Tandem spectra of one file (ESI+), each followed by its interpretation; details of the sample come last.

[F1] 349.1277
{137.059[9] = C8H9O2+; 149.060[5] = C9H9O2+; 151.039[100] = C8H7O3+; 153.054[7] = C8H9O3+; 166.050[6]; 177.054[11] = C10H9O3+; 181.050[20] = C9H9O4+; 190.116[5]; 194.044[10]; 207.064[6]; 208.990[5]; 211.077[5]; 248.984[6]; 264.981[6]; 265.015[7]; 303.087[5] = C16H15O6+; 303.121[6] = C17H19O5+; 343.720[5]}
Call: The ion is C18H21O7+. Retention time: 9.3 min.

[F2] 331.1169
{91.054[49] = C7H7+; 98.984[37]; 137.060[40] = C8H9O2+; 149.023[32] = C8H5O3+; 149.060[33] = C9H9O2+; 151.039[10] = C8H7O3+; 153.055[19] = C8H9O3+; 154.062[100] = C8H10O3+•; 177.018[26] = C9H5O4+; 181.050[23] = C9H9O4+; 183.081[9] = C13H11O+; 211.076[21] = C14H11O2+; 253.085[11] = C16H13O3+; 271.061[7] = C15H11O5+; 271.096[12] = C16H15O4+; 285.075[20] = C16H13O5+; 299.090[17] = C17H15O5+; 331.117[65] = precursor}
Call: C18H19O6+; most likely C18H18O6 as [M+H]+. No structure assigned. Retention time: 9.3 min.

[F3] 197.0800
{73.028[17] = C3H5O2+; 81.070[15] = C6H9+; 93.070[8] = C7H9+; 95.085[22] = C7H11+; 109.065[25] = C7H9O+; 113.964[30]; 115.964[18]; 125.059[41] = C7H9O2+; 126.955[9]; 137.060[100] = C8H9O2+; 151.039[98] = C8H7O3+; 151.075[8] = C9H11O2+; 155.070[24] = C8H11O3+; 157.083[9]; 165.055[22] = C9H9O3+; 179.070[79] = C10H11O3+; 179.107[7]; 197.081[67] = precursor}
Call: C10H13O4+; most likely C10H12O4 as [M+H]+. No structure assigned. Retention time: 9.3 min.

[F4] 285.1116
{98.984[4]; 160.976[5]; 161.059[8] = C10H9O2+; 161.095[8] = C11H13O+; 166.063[5]; 196.072[6]; 211.095[4]; 221.060[17] = C15H9O2+; 225.091[21] = C15H13O2+; 253.085[100] = C16H13O3+; 254.089[6]; 285.111[8] = precursor}
Call: The ion is C17H17O4+. Retention time: 9.3 min.

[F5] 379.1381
{77.038[16] = C6H5+; 95.049[90] = C6H7O+; 111.149[4]; 123.044[88] = C7H7O2+; 133.065[5] = C9H9O+; 137.060[18] = C8H9O2+; 140.046[22] = C7H8O3+•; 149.059[4] = C9H9O2+; 151.039[9] = C8H7O3+; 155.070[100] = C8H11O3+; 156.072[6]; 162.067[5]; 163.075[7] = C10H11O2+; 167.070[7] = C9H11O3+; 181.049[30] = C9H9O4+; 183.065[54] = C9H11O4+; 207.065[9] = C11H11O4+; 313.068[4]}
Call: C19H23O8+; most likely C19H22O8 as [M+H]+. No structure assigned. Retention time: 9.4 min.
Chance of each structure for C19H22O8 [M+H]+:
- COc1cc(C(=O)C(CO)Oc2c(OC)cccc2OC)cc(OC)c1O, p=0.18
- COc1cc(C(CO)C(=O)c2cc(OC)c(O)c(OC)c2)c(OC)cc1O, p=0.04
- something else, p=0.78

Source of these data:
Listed for the study as a whole: Bacteria, Fungi
Acquired on: Q Exactive Plus
Preparation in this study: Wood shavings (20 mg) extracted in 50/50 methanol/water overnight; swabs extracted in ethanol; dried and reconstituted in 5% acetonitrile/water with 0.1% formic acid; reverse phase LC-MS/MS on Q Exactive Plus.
Run details: extract: 50% methanol soak; method: reverse phase LC-MS/MS, Q Exactive Plus; material: wood shavings extract
Dataset: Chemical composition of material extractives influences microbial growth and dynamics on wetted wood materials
